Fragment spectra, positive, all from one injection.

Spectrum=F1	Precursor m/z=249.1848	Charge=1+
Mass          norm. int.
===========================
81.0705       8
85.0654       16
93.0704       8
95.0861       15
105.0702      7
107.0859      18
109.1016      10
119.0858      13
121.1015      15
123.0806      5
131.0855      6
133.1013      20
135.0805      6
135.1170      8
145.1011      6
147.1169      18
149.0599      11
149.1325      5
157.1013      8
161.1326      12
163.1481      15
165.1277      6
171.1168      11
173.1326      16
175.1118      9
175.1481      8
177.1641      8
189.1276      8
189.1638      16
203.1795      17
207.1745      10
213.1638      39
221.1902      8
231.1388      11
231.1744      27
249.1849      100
Composition C16H25O2+; not identified further. RT = 584 s.
Assigned peaks: 81.0705 C6H9+ (loss of C10H16O2) | 85.0654 C5H9O+ (loss of C11H16O) | 93.0704 C7H9+ (loss of C9H16O2) | 95.0861 C7H11+ (loss of C9H14O2) | 105.0702 C8H9+ (loss of C8H16O2) | 107.0859 C8H11+ (loss of C8H14O2) | 109.1016 C8H13+ (loss of C8H12O2) | 119.0858 C9H11+ (loss of C7H14O2) | 121.1015 C9H13+ (loss of C7H12O2) | 123.0806 C8H11O+ (loss of C8H14O) | 131.0855 C10H11+ (loss of C6H14O2) | 133.1013 C10H13+ (loss of C6H12O2) | 135.0805 C9H11O+ (loss of C7H14O) | 135.1170 C10H15+ (loss of C6H10O2) | 145.1011 C11H13+ (loss of C5H12O2) | 147.1169 C11H15+ (loss of C5H10O2) | 149.0599 C9H9O2+ (loss of C7H16) | 149.1325 C11H17+ (loss of C5H8O2) | 161.1326 C12H17+ (loss of C4H8O2) | 163.1481 C12H19+ (loss of C4H6O2) | 165.1277 C11H17O+ (loss of C5H8O) | 171.1168 C13H15+ (loss of C3H10O2) | 173.1326 C13H17+ (loss of C3H8O2) | 175.1118 C12H15O+ (loss of C4H10O) | 175.1481 C13H19+ (loss of C3H6O2) | 177.1641 C13H21+ (loss of C3H4O2) | 189.1276 C13H17O+ (loss of C3H8O) | 189.1638 C14H21+ (loss of C2H4O2) | 203.1795 C15H23+ (loss of CH2O2) | 207.1745 C14H23O+ (loss of C2H2O) | 213.1638 C16H21+ (loss of 2 H2O) | 221.1902 C15H25O+ (loss of CO) | 231.1744 C16H23O+ (loss of H2O) | 249.1849 C16H25O2+ (precursor)

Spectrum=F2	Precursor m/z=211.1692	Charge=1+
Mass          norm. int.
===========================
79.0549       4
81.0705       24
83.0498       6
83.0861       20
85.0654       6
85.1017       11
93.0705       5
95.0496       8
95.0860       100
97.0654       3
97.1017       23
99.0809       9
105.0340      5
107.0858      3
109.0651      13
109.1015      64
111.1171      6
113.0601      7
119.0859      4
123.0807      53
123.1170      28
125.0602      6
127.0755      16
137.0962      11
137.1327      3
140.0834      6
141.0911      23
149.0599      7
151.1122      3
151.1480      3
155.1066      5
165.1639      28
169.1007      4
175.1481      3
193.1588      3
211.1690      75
Likely formula C13H22O2 ([M+H]+, ion C13H23O2+). RT = 599 s.
Assigned peaks: 79.0549 C6H7+ (loss of C7H16O2) | 81.0705 C6H9+ (loss of C7H14O2) | 83.0498 C5H7O+ (loss of C8H16O) | 83.0861 C6H11+ (loss of C7H12O2) | 85.0654 C5H9O+ (loss of C8H14O) | 85.1017 C6H13+ (loss of C7H10O2) | 93.0705 C7H9+ (loss of C6H14O2) | 95.0496 C6H7O+ (loss of C7H16O) | 95.0860 C7H11+ (loss of C6H12O2) | 97.1017 C7H13+ (loss of C6H10O2) | 99.0809 C6H11O+ (loss of C7H12O) | 109.0651 C7H9O+ (loss of C6H14O) | 109.1015 C8H13+ (loss of C5H10O2) | 111.1171 C8H15+ (loss of C5H8O2) | 113.0601 C6H9O2+ (loss of C7H14) | 123.0807 C8H11O+ (loss of C5H12O) | 123.1170 C9H15+ (loss of C4H8O2) | 125.0602 C7H9O2+ (loss of C6H14) | 127.0755 C7H11O2+ (loss of C6H12) | 137.0962 C9H13O+ (loss of C4H10O) | 141.0911 C8H13O2+ (loss of C5H10) | 155.1066 C9H15O2+ (loss of C4H8) | 165.1639 C12H21+ (loss of CH2O2) | 211.1690 C13H23O2+ (precursor)

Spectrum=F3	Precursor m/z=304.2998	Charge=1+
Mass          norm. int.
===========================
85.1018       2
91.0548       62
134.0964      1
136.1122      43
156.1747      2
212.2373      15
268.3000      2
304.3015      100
Likely formula C21H38N ([M]+, ion C21H38N+). RT = 600 s.
Ranked candidates for C21H38N [M]+: Benzododecinium, CCCCCCCCCCCC[N+](C)(C)Cc1ccccc1, p=0.30 | benzyl-dodecan-2-yl-dimethylazanium, CCCCCCCCCCC(C)[N+](C)(C)Cc1ccccc1, p=0.05 | none of these, p=0.65
Assigned peaks: 91.0548 C7H7+ | 136.1122 C9H14N+ (loss of C12H24) | 212.2373 C14H30N+ (loss of C7H8) | 304.3015 C21H38N+ (precursor)

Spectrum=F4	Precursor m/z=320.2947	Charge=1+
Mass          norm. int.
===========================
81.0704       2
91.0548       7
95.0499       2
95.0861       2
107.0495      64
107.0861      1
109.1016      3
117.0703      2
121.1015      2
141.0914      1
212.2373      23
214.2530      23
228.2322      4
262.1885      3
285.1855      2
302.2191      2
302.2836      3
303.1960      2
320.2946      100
Composition C21H38NO+; not identified further. RT = 589 s.
Assigned peaks: 91.0548 C7H7+ | 107.0495 C7H7O+ | 109.1016 C8H13+ | 212.2373 C14H30N+ (loss of C7H8O) | 214.2530 C14H32N+ (loss of C7H6O) | 228.2322 C14H30NO+ (loss of C7H8) | 320.2946 C21H38NO+ (precursor)

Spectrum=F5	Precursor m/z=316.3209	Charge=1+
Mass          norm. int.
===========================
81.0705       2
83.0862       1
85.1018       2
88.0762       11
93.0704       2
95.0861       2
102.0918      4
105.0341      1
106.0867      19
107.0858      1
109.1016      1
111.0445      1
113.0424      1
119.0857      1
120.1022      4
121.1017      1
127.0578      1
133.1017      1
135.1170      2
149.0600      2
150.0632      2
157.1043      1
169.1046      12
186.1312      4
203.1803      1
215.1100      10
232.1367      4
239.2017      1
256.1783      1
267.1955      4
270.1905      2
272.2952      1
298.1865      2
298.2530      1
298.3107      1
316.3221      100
Composition C19H42NO2+; not identified further. RT = 591 s.
Assigned peaks: 81.0705 C6H9+ | 85.1018 C6H13+ | 93.0704 C7H9+ | 95.0861 C7H11+ | 107.0858 C8H11+ | 109.1016 C8H13+ | 121.1017 C9H13+ (loss of C10H29NO2) | 135.1170 C10H15+ (loss of C9H27NO2) | 272.2952 C17H38NO+ (loss of C2H4O) | 316.3221 C19H42NO2+ (precursor)

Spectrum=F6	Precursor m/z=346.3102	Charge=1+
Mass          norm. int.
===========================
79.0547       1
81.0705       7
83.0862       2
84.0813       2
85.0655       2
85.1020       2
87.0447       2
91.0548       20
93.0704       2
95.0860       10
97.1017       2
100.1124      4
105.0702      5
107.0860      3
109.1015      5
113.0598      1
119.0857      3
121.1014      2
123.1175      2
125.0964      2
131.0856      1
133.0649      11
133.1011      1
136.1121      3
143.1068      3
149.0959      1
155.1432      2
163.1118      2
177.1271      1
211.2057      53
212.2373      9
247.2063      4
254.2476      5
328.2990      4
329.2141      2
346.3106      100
Likely formula C23H40NO ([M]+, ion C23H40NO+). RT = 595 s.
Ranked candidates for C23H40NO [M]+: CCCCCCCCCCC(=O)CCC[N+](C)(C)Cc1ccccc1 (in silico), p=0.17 | none of these, p=0.83
Assigned peaks: 81.0705 C6H9+ | 83.0862 C6H11+ | 84.0813 C5H10N+ | 85.0655 C5H9O+ | 91.0548 C7H7+ | 93.0704 C7H9+ | 95.0860 C7H11+ | 97.1017 C7H13+ | 100.1124 C6H14N+ | 105.0702 C8H9+ | 107.0860 C8H11+ | 109.1015 C8H13+ | 119.0857 C9H11+ | 133.0649 C9H9O+ | 136.1121 C9H14N+ | 155.1432 C10H19O+ (loss of C13H21N) | 211.2057 C14H27O+ (loss of C9H13N) | 212.2373 C14H30N+ (loss of C9H10O) | 247.2063 C17H27O+ (loss of C6H13N) | 346.3106 C23H40NO+ (precursor)

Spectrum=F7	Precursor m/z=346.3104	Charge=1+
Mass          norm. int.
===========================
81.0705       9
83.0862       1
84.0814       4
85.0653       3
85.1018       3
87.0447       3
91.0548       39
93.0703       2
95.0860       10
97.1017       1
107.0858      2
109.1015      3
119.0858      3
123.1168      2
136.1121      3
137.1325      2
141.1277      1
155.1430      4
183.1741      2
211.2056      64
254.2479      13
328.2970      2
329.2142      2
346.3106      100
Composition C23H40NO+; not identified further. RT = 589 s.
Ranked candidates for C23H40NO [M]+: CCCCCCCCCC(=O)CCCC[N+](C)(C)Cc1ccccc1 (in silico), p=0.12 | none of these, p=0.88
Assigned peaks: 81.0705 C6H9+ | 84.0814 C5H10N+ | 85.0653 C5H9O+ | 85.1018 C6H13+ | 91.0548 C7H7+ | 95.0860 C7H11+ | 109.1015 C8H13+ | 119.0858 C9H11+ | 136.1121 C9H14N+ | 155.1430 C10H19O+ (loss of C13H21N) | 211.2056 C14H27O+ (loss of C9H13N) | 254.2479 C16H32NO+ (loss of C7H8) | 346.3106 C23H40NO+ (precursor)

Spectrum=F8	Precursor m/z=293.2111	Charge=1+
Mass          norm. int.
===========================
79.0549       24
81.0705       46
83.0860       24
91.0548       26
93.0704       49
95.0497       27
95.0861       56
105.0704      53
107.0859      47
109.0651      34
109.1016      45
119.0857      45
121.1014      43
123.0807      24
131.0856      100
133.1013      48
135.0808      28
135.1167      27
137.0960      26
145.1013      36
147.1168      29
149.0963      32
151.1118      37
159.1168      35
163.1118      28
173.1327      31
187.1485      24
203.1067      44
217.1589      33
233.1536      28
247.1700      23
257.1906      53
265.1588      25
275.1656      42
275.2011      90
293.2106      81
Composition C18H29O3+; not identified further. RT = 587 s.
Assigned peaks: 79.0549 C6H7+ | 81.0705 C6H9+ | 83.0860 C6H11+ | 91.0548 C7H7+ | 93.0704 C7H9+ | 95.0497 C6H7O+ (loss of C12H22O2) | 95.0861 C7H11+ (loss of C11H18O3) | 105.0704 C8H9+ (loss of C10H20O3) | 107.0859 C8H11+ (loss of C10H18O3) | 109.0651 C7H9O+ (loss of C11H20O2) | 109.1016 C8H13+ (loss of C10H16O3) | 119.0857 C9H11+ (loss of C9H18O3) | 121.1014 C9H13+ (loss of C9H16O3) | 123.0807 C8H11O+ (loss of C10H18O2) | 131.0856 C10H11+ (loss of C8H18O3) | 133.1013 C10H13+ (loss of C8H16O3) | 135.0808 C9H11O+ (loss of C9H18O2) | 135.1167 C10H15+ (loss of C8H14O3) | 137.0960 C9H13O+ (loss of C9H16O2) | 145.1013 C11H13+ (loss of C7H16O3) | 147.1168 C11H15+ (loss of C7H14O3) | 149.0963 C10H13O+ (loss of C8H16O2) | 151.1118 C10H15O+ (loss of C8H14O2) | 159.1168 C12H15+ (loss of C6H14O3) | 163.1118 C11H15O+ (loss of C7H14O2) | 173.1327 C13H17+ (loss of C5H12O3) | 187.1485 C14H19+ (loss of C4H10O3) | 217.1589 C15H21O+ (loss of C3H8O2) | 233.1536 C15H21O2+ (loss of C3H8O) | 247.1700 C16H23O2+ (loss of C2H6O) | 257.1906 C18H25O+ (loss of 2 H2O) | 275.2011 C18H27O2+ (loss of H2O) | 293.2106 C18H29O3+ (precursor)

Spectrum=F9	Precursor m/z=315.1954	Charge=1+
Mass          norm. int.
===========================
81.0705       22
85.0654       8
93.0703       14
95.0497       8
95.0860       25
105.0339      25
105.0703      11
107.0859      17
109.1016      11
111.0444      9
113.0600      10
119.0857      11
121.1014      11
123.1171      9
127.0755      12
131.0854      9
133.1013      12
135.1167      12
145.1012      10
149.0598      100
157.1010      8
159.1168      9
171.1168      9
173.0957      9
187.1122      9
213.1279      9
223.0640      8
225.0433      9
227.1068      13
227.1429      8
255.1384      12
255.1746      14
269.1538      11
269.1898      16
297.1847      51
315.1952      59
Composition C20H27O3+; not identified further. RT = 589 s.
Assigned peaks: 81.0705 C6H9+ | 85.0654 C5H9O+ | 93.0703 C7H9+ | 95.0497 C6H7O+ | 95.0860 C7H11+ | 105.0339 C7H5O+ | 105.0703 C8H9+ | 107.0859 C8H11+ | 109.1016 C8H13+ | 111.0444 C6H7O2+ | 113.0600 C6H9O2+ | 119.0857 C9H11+ (loss of C11H16O3) | 121.1014 C9H13+ (loss of C11H14O3) | 123.1171 C9H15+ (loss of C11H12O3) | 127.0755 C7H11O2+ (loss of C13H16O) | 131.0854 C10H11+ (loss of C10H16O3) | 133.1013 C10H13+ (loss of C10H14O3) | 135.1167 C10H15+ (loss of C10H12O3) | 145.1012 C11H13+ (loss of C9H14O3) | 149.0598 C9H9O2+ (loss of C11H18O) | 157.1010 C12H13+ (loss of C8H14O3) | 159.1168 C12H15+ (loss of C8H12O3) | 171.1168 C13H15+ (loss of C7H12O3) | 173.0957 C12H13O+ (loss of C8H14O2) | 187.1122 C13H15O+ (loss of C7H12O2) | 213.1279 C15H17O+ (loss of C5H10O2) | 227.1068 C15H15O2+ (loss of C5H12O) | 227.1429 C16H19O+ (loss of C4H8O2) | 255.1384 C17H19O2+ (loss of C3H8O) | 255.1746 C18H23O+ (loss of C2H4O2) | 269.1538 C18H21O2+ (loss of C2H6O) | 315.1952 C20H27O3+ (precursor)

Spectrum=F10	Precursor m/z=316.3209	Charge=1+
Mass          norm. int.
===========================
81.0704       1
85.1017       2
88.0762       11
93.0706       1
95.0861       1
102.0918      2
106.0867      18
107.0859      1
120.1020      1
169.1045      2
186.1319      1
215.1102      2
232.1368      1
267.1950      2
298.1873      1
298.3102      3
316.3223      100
Composition C19H42NO2+; not identified further. RT = 597 s.
Assigned peaks: 85.1017 C6H13+ | 95.0861 C7H11+ | 316.3223 C19H42NO2+ (precursor)

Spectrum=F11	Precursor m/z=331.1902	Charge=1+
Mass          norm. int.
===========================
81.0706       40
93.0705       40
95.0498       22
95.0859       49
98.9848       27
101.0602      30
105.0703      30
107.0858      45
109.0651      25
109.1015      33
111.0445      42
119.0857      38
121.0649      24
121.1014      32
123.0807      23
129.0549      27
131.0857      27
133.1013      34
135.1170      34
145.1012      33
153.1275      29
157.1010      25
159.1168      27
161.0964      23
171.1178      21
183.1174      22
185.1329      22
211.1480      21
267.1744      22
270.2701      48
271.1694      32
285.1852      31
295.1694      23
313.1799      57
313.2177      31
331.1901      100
Composition C20H27O4+; not identified further. RT = 586 s.
Assigned peaks: 81.0706 C6H9+ | 93.0705 C7H9+ | 95.0498 C6H7O+ | 95.0859 C7H11+ | 101.0602 C5H9O2+ | 105.0703 C8H9+ | 107.0858 C8H11+ | 109.0651 C7H9O+ | 109.1015 C8H13+ | 111.0445 C6H7O2+ | 119.0857 C9H11+ | 121.0649 C8H9O+ | 121.1014 C9H13+ | 123.0807 C8H11O+ | 129.0549 C6H9O3+ | 131.0857 C10H11+ | 133.1013 C10H13+ (loss of C10H14O4) | 135.1170 C10H15+ (loss of C10H12O4) | 145.1012 C11H13+ (loss of C9H14O4) | 153.1275 C10H17O+ (loss of C10H10O3) | 157.1010 C12H13+ (loss of C8H14O4) | 159.1168 C12H15+ (loss of C8H12O4) | 161.0964 C11H13O+ (loss of C9H14O3) | 171.1178 C13H15+ (loss of C7H12O4) | 183.1174 C14H15+ (loss of C6H12O4) | 185.1329 C14H17+ (loss of C6H10O4) | 211.1480 C16H19+ (loss of C4H8O4) | 267.1744 C19H23O+ (loss of CH2O2 + H2O) | 271.1694 C18H23O2+ (loss of C2H4O2) | 285.1852 C19H25O2+ (loss of CH2O2) | 295.1694 C20H23O2+ (loss of 2 H2O) | 313.1799 C20H25O3+ (loss of H2O) | 331.1901 C20H27O4+ (precursor)

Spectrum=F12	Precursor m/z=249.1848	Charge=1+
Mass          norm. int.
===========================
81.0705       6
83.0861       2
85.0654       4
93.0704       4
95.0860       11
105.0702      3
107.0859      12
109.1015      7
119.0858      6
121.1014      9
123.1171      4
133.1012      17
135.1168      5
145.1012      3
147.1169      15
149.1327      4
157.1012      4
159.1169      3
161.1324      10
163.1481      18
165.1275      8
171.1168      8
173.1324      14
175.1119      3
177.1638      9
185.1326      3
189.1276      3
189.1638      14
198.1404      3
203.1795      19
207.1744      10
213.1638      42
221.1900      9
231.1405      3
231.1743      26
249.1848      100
Composition C16H25O2+; not identified further. RT = 590 s.
Assigned peaks: 81.0705 C6H9+ (loss of C10H16O2) | 83.0861 C6H11+ (loss of C10H14O2) | 85.0654 C5H9O+ (loss of C11H16O) | 93.0704 C7H9+ (loss of C9H16O2) | 95.0860 C7H11+ (loss of C9H14O2) | 105.0702 C8H9+ (loss of C8H16O2) | 107.0859 C8H11+ (loss of C8H14O2) | 109.1015 C8H13+ (loss of C8H12O2) | 119.0858 C9H11+ (loss of C7H14O2) | 121.1014 C9H13+ (loss of C7H12O2) | 123.1171 C9H15+ (loss of C7H10O2) | 133.1012 C10H13+ (loss of C6H12O2) | 135.1168 C10H15+ (loss of C6H10O2) | 145.1012 C11H13+ (loss of C5H12O2) | 147.1169 C11H15+ (loss of C5H10O2) | 149.1327 C11H17+ (loss of C5H8O2) | 159.1169 C12H15+ (loss of C4H10O2) | 161.1324 C12H17+ (loss of C4H8O2) | 163.1481 C12H19+ (loss of C4H6O2) | 165.1275 C11H17O+ (loss of C5H8O) | 171.1168 C13H15+ (loss of C3H10O2) | 173.1324 C13H17+ (loss of C3H8O2) | 175.1119 C12H15O+ (loss of C4H10O) | 177.1638 C13H21+ (loss of C3H4O2) | 185.1326 C14H17+ (loss of C2H8O2) | 189.1276 C13H17O+ (loss of C3H8O) | 189.1638 C14H21+ (loss of C2H4O2) | 203.1795 C15H23+ (loss of CH2O2) | 207.1744 C14H23O+ (loss of C2H2O) | 213.1638 C16H21+ (loss of 2 H2O) | 221.1900 C15H25O+ (loss of CO) | 231.1743 C16H23O+ (loss of H2O) | 249.1848 C16H25O2+ (precursor)

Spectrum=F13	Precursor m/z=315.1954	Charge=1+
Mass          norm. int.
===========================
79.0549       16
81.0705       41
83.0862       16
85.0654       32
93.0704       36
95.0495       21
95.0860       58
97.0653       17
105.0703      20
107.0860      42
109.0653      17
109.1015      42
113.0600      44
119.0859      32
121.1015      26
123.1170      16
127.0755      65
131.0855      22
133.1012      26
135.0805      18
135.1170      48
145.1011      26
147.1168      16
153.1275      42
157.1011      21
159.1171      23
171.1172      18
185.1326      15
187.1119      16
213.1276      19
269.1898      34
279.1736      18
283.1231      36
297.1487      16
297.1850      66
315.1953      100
Composition C20H27O3+; not identified further. RT = 583 s.
Assigned peaks: 79.0549 C6H7+ | 81.0705 C6H9+ | 83.0862 C6H11+ | 85.0654 C5H9O+ | 93.0704 C7H9+ | 95.0495 C6H7O+ | 95.0860 C7H11+ | 97.0653 C6H9O+ | 105.0703 C8H9+ | 107.0860 C8H11+ | 109.0653 C7H9O+ | 109.1015 C8H13+ | 113.0600 C6H9O2+ | 119.0859 C9H11+ (loss of C11H16O3) | 121.1015 C9H13+ (loss of C11H14O3) | 123.1170 C9H15+ (loss of C11H12O3) | 127.0755 C7H11O2+ (loss of C13H16O) | 131.0855 C10H11+ (loss of C10H16O3) | 133.1012 C10H13+ (loss of C10H14O3) | 135.0805 C9H11O+ (loss of C11H16O2) | 135.1170 C10H15+ (loss of C10H12O3) | 145.1011 C11H13+ (loss of C9H14O3) | 147.1168 C11H15+ (loss of C9H12O3) | 153.1275 C10H17O+ (loss of C10H10O2) | 157.1011 C12H13+ (loss of C8H14O3) | 159.1171 C12H15+ (loss of C8H12O3) | 171.1172 C13H15+ (loss of C7H12O3) | 185.1326 C14H17+ (loss of C6H10O3) | 187.1119 C13H15O+ (loss of C7H12O2) | 213.1276 C15H17O+ (loss of C5H10O2) | 297.1850 C20H25O2+ (loss of H2O) | 315.1953 C20H27O3+ (precursor)

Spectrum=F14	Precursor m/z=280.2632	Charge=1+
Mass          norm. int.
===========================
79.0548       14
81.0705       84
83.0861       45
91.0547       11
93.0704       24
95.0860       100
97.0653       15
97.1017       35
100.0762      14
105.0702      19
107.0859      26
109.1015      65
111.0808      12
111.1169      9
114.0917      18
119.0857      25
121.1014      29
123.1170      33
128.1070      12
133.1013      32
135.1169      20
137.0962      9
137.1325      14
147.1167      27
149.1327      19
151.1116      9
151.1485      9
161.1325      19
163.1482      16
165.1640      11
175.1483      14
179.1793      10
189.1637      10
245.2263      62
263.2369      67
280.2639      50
Composition C18H34NO+; not identified further. RT = 595 s.
Assigned peaks: 79.0548 C6H7+ | 81.0705 C6H9+ (loss of C12H25NO) | 83.0861 C6H11+ (loss of C12H23NO) | 91.0547 C7H7+ (loss of C11H27NO) | 93.0704 C7H9+ (loss of C11H25NO) | 95.0860 C7H11+ (loss of C11H23NO) | 97.0653 C6H9O+ (loss of C12H25N) | 97.1017 C7H13+ (loss of C11H21NO) | 100.0762 C5H10NO+ (loss of C13H24) | 105.0702 C8H9+ (loss of C10H25NO) | 107.0859 C8H11+ (loss of C10H23NO) | 109.1015 C8H13+ (loss of C10H21NO) | 111.0808 C7H11O+ (loss of C11H23N) | 111.1169 C8H15+ (loss of C10H19NO) | 114.0917 C6H12NO+ (loss of C12H22) | 119.0857 C9H11+ (loss of C9H23NO) | 121.1014 C9H13+ (loss of C9H21NO) | 123.1170 C9H15+ (loss of C9H19NO) | 128.1070 C7H14NO+ (loss of C11H20) | 133.1013 C10H13+ (loss of C8H21NO) | 135.1169 C10H15+ (loss of C8H19NO) | 137.0962 C9H13O+ (loss of C9H21N) | 137.1325 C10H17+ (loss of C8H17NO) | 147.1167 C11H15+ (loss of C7H19NO) | 149.1327 C11H17+ (loss of C7H17NO) | 151.1116 C10H15O+ (loss of C8H19N) | 151.1485 C11H19+ (loss of C7H15NO) | 163.1482 C12H19+ (loss of C6H15NO) | 165.1640 C12H21+ (loss of C6H13NO) | 179.1793 C13H23+ (loss of C5H11NO) | 245.2263 C18H29+ (loss of H2O + NH3) | 263.2369 C18H31O+ (loss of NH3) | 280.2639 C18H34NO+ (precursor)

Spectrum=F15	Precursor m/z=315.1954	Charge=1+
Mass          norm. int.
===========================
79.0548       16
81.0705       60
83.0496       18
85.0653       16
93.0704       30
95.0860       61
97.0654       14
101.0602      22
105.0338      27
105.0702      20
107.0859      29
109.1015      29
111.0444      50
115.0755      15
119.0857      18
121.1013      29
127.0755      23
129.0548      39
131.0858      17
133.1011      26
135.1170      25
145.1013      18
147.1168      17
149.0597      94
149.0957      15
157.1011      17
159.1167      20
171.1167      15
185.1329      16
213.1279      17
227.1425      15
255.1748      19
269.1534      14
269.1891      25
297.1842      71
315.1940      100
Composition C20H27O3+; not identified further. RT = 595 s.
Assigned peaks: 79.0548 C6H7+ | 81.0705 C6H9+ | 83.0496 C5H7O+ | 85.0653 C5H9O+ | 93.0704 C7H9+ | 95.0860 C7H11+ | 97.0654 C6H9O+ | 101.0602 C5H9O2+ | 105.0338 C7H5O+ | 105.0702 C8H9+ | 107.0859 C8H11+ | 109.1015 C8H13+ | 111.0444 C6H7O2+ | 115.0755 C6H11O2+ | 119.0857 C9H11+ (loss of C11H16O3) | 121.1013 C9H13+ (loss of C11H14O3) | 127.0755 C7H11O2+ (loss of C13H16O) | 129.0548 C6H9O3+ (loss of C14H18) | 131.0858 C10H11+ (loss of C10H16O3) | 133.1011 C10H13+ (loss of C10H14O3) | 135.1170 C10H15+ (loss of C10H12O3) | 145.1013 C11H13+ (loss of C9H14O3) | 147.1168 C11H15+ (loss of C9H12O3) | 149.0597 C9H9O2+ (loss of C11H18O) | 149.0957 C10H13O+ (loss of C10H14O2) | 157.1011 C12H13+ (loss of C8H14O3) | 159.1167 C12H15+ (loss of C8H12O3) | 171.1167 C13H15+ (loss of C7H12O3) | 185.1329 C14H17+ (loss of C6H10O3) | 213.1279 C15H17O+ (loss of C5H10O2) | 255.1748 C18H23O+ (loss of C2H4O2) | 315.1940 C20H27O3+ (precursor)

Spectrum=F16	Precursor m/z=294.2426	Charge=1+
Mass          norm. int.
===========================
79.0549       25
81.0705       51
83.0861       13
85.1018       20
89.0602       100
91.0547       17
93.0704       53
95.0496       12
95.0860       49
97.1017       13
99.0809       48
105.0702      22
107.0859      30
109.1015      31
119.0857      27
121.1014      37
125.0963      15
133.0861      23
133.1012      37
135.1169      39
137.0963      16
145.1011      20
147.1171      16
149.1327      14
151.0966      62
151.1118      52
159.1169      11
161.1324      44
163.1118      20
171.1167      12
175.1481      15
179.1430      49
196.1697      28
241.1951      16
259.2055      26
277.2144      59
Composition C18H32NO2+; not identified further. RT = 595 s.
Assigned peaks: 79.0549 C6H7+ | 81.0705 C6H9+ | 83.0861 C6H11+ | 85.1018 C6H13+ | 91.0547 C7H7+ | 93.0704 C7H9+ | 95.0496 C6H7O+ (loss of C12H25NO) | 95.0860 C7H11+ (loss of C11H21NO2) | 97.1017 C7H13+ (loss of C11H19NO2) | 99.0809 C6H11O+ (loss of C12H21NO) | 105.0702 C8H9+ (loss of C10H23NO2) | 107.0859 C8H11+ (loss of C10H21NO2) | 109.1015 C8H13+ (loss of C10H19NO2) | 119.0857 C9H11+ (loss of C9H21NO2) | 121.1014 C9H13+ (loss of C9H19NO2) | 125.0963 C8H13O+ (loss of C10H19NO) | 133.1012 C10H13+ (loss of C8H19NO2) | 135.1169 C10H15+ (loss of C8H17NO2) | 137.0963 C9H13O+ (loss of C9H19NO) | 145.1011 C11H13+ (loss of C7H19NO2) | 147.1171 C11H15+ (loss of C7H17NO2) | 149.1327 C11H17+ (loss of C7H15NO2) | 151.1118 C10H15O+ (loss of C8H17NO) | 159.1169 C12H15+ (loss of C6H17NO2) | 161.1324 C12H17+ (loss of C6H15NO2) | 163.1118 C11H15O+ (loss of C7H17NO) | 175.1481 C13H19+ (loss of C5H13NO2) | 179.1430 C12H19O+ (loss of C6H13NO) | 196.1697 C12H22NO+ (loss of C6H10O) | 241.1951 C18H25+ (loss of 2 H2O + NH3)

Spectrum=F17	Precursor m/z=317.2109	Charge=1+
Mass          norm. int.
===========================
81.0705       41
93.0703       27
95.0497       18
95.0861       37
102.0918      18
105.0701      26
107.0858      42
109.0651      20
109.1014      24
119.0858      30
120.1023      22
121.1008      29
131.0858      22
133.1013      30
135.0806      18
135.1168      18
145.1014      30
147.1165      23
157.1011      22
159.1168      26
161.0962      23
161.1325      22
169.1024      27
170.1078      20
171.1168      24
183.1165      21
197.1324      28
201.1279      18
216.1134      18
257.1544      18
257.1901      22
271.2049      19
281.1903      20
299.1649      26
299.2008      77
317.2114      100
Composition C20H29O3+; not identified further. RT = 584 s.
Assigned peaks: 81.0705 C6H9+ | 93.0703 C7H9+ | 95.0497 C6H7O+ | 95.0861 C7H11+ | 105.0701 C8H9+ | 107.0858 C8H11+ | 109.0651 C7H9O+ | 109.1014 C8H13+ | 119.0858 C9H11+ (loss of C11H18O3) | 121.1008 C9H13+ (loss of C11H16O3) | 131.0858 C10H11+ (loss of C10H18O3) | 133.1013 C10H13+ (loss of C10H16O3) | 135.0806 C9H11O+ (loss of C11H18O2) | 135.1168 C10H15+ (loss of C10H14O3) | 145.1014 C11H13+ (loss of C9H16O3) | 147.1165 C11H15+ (loss of C9H14O3) | 157.1011 C12H13+ (loss of C8H16O3) | 159.1168 C12H15+ (loss of C8H14O3) | 161.0962 C11H13O+ (loss of C9H16O2) | 161.1325 C12H17+ (loss of C8H12O3) | 169.1024 C13H13+ (loss of C7H16O3) | 171.1168 C13H15+ (loss of C7H14O3) | 183.1165 C14H15+ (loss of C6H14O3) | 197.1324 C15H17+ (loss of C5H12O3) | 201.1279 C14H17O+ (loss of C6H12O2) | 257.1544 C17H21O2+ (loss of C3H8O) | 257.1901 C18H25O+ (loss of C2H4O2) | 281.1903 C20H25O+ (loss of 2 H2O) | 299.2008 C20H27O2+ (loss of H2O) | 317.2114 C20H29O3+ (precursor)

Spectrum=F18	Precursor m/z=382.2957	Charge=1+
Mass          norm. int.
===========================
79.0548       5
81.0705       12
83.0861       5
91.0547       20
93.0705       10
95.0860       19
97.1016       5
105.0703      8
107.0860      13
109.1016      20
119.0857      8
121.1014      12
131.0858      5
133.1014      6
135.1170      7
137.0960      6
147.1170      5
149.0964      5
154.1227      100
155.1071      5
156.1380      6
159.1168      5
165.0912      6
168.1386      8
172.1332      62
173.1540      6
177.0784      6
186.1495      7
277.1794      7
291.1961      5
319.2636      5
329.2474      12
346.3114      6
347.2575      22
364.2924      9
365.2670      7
Composition C22H40NO4+; not identified further. RT = 585 s.
Assigned peaks: 79.0548 C6H7+ | 81.0705 C6H9+ | 83.0861 C6H11+ | 91.0547 C7H7+ | 93.0705 C7H9+ | 95.0860 C7H11+ | 97.1016 C7H13+ | 105.0703 C8H9+ | 107.0860 C8H11+ | 109.1016 C8H13+ | 119.0857 C9H11+ | 121.1014 C9H13+ | 131.0858 C10H11+ | 133.1014 C10H13+ | 135.1170 C10H15+ | 137.0960 C9H13O+ | 147.1170 C11H15+ | 149.0964 C10H13O+ | 154.1227 C9H16NO+ | 155.1071 C9H15O2+ | 156.1380 C9H18NO+ | 159.1168 C12H15+ | 165.0912 C10H13O2+ | 168.1386 C10H18NO+ | 172.1332 C9H18NO2+ | 173.1540 C10H21O2+ | 186.1495 C10H20NO2+ (loss of C12H20O2) | 319.2636 C21H35O2+ (loss of CH5NO2)

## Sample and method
Source given for the study: environmental samples
MS platform: Q Exactive
Preparation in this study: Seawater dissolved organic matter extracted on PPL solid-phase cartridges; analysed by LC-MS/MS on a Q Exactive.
Extract: PPL solid phase extraction
Material: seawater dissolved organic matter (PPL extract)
Setting: coastal survey (MBHUI)
Title: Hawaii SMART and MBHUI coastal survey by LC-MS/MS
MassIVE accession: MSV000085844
